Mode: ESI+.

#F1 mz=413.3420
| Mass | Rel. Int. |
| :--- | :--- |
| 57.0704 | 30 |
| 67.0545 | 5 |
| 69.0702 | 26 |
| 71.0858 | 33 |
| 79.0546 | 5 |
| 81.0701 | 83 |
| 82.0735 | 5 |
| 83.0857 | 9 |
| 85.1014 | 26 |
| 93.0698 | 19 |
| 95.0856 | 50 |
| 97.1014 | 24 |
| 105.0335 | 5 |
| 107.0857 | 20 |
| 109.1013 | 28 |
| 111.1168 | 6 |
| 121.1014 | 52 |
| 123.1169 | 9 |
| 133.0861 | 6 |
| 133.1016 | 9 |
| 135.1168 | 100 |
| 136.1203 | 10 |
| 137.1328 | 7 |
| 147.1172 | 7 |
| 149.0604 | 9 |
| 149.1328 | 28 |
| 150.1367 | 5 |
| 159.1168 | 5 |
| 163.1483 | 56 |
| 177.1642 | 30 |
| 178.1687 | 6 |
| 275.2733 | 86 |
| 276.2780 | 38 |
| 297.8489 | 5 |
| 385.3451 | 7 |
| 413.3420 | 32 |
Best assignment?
Assigned ions: 275.2733 C20H35+, 163.1483 C12H19+, 135.1168 C10H15+, 121.1014 C9H13+, 95.0856 C7H11+, 81.0701 C6H9+. The ion is C28H45O2+. Retention 521 s.

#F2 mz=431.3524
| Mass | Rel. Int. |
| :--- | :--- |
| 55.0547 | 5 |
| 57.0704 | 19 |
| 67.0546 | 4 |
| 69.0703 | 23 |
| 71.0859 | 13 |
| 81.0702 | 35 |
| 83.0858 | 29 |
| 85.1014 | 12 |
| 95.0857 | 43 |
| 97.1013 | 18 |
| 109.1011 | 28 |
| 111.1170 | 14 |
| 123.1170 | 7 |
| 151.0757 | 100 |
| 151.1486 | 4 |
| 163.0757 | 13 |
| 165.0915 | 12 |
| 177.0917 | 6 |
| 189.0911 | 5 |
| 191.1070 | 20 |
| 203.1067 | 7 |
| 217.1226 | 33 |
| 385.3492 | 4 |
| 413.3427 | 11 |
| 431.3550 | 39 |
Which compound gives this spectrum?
Peaks explained: 151.0757 C9H11O2+, 95.0857 C7H11+, 81.0702 C6H9+. The ion is C28H47O3+. Class: Prenol lipids. Retention 532 s.

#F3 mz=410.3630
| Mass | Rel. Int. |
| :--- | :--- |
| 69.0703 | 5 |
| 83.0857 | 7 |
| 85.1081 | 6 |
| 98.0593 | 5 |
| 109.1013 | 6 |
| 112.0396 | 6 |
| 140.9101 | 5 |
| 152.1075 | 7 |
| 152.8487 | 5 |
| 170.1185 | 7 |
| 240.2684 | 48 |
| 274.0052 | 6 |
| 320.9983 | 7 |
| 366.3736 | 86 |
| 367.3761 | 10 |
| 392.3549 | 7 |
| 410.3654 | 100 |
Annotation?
Fragments: 366.3736 C24H48NO+, 240.2684 C16H34N+, 170.1185 C9H16NO2+, 83.0857 C6H11+. The ion is C25H48NO3+. Retention 549 s.

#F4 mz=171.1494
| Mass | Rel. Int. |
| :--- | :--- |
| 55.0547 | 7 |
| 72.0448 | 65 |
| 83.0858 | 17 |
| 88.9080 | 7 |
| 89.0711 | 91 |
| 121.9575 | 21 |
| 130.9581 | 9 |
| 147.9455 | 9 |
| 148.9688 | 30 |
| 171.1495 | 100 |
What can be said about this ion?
Assigned ions: 89.0711 C3H9N2O+, 72.0448 C3H6NO+. Likely formula C9H18N2O ([M+H]+, ion C9H19N2O+). Retention 541 s.
Structure candidates for C9H18N2O [M+H]+, most likely first: 30% 3-Cyclohexyl-1,1-dimethylurea, CN(C)C(=O)NC1CCCCC1; 70% something else

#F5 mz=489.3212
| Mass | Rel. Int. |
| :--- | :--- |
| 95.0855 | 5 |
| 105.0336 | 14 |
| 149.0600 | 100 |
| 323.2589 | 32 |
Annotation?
Fragments: 323.2589 C20H35O3+, 149.0600 C9H9O2+, 105.0336 C7H5O+. Best ion formula, uncertain: C29H45O6+. Retention 500 s.

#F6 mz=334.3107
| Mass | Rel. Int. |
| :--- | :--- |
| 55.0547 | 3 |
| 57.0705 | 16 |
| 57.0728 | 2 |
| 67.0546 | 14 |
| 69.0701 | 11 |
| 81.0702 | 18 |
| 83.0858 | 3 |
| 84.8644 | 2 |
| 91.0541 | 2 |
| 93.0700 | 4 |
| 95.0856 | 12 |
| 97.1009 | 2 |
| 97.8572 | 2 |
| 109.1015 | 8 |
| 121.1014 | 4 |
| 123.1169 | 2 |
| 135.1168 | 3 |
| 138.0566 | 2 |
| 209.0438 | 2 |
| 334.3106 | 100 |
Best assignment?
Main product ions: 81.0702 C6H9+, 57.0705 C4H9+. The ion is C22H40NO+. Class: Fatty Acyls. Retention 503 s.

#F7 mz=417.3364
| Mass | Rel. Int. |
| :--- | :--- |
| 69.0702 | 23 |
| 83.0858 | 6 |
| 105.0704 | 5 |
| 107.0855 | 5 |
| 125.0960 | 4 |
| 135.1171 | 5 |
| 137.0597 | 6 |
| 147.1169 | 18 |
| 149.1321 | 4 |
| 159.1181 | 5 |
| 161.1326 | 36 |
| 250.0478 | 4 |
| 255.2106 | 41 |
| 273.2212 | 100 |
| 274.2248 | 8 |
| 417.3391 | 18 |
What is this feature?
Main product ions: 273.2212 C19H29O+, 255.2106 C19H27+, 161.1326 C12H17+, 159.1181 C12H15+, 147.1169 C11H15+, 69.0702 C5H9+. C27H44O3, [M+H]+: Tigogenin or an isomer (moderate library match). CC1CCC2(OC1)OC1CC3C4CCC5CC(O)CCC5(C)C4CCC3(C)C1C2C. Compound class: Lipids and lipid-like molecules > Prenol lipids. Retention 514 s.

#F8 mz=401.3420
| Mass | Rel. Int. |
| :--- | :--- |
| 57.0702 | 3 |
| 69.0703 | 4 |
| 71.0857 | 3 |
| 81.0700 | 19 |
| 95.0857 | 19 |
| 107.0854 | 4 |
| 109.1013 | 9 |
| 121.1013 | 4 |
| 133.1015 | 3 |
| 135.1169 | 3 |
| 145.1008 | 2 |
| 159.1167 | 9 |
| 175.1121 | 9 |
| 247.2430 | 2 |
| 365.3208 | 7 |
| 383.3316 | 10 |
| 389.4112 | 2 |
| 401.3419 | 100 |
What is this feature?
The precursor loses H2O (water) to 383.3316. [M+H]+ of C27H44O2. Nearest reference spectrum 7-Oxocholesterol, CC(C)CCCC(C)C1CCC2C3C(=O)C=C4CC(O)CCC4(C)C3CCC12C; the fit is partial, so an isomer is as likely. Class: Steroids and steroid derivatives. Retention 530 s.

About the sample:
Organism or sample type: Homo sapiens
Acquired on: Q Exactive
Study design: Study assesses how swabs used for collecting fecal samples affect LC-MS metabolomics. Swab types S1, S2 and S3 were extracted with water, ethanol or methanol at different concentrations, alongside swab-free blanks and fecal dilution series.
This injection: method: C18 RP-UHPLC Q Exactive positive; extract: 100% water; swab type: S3; material: feces
Dataset: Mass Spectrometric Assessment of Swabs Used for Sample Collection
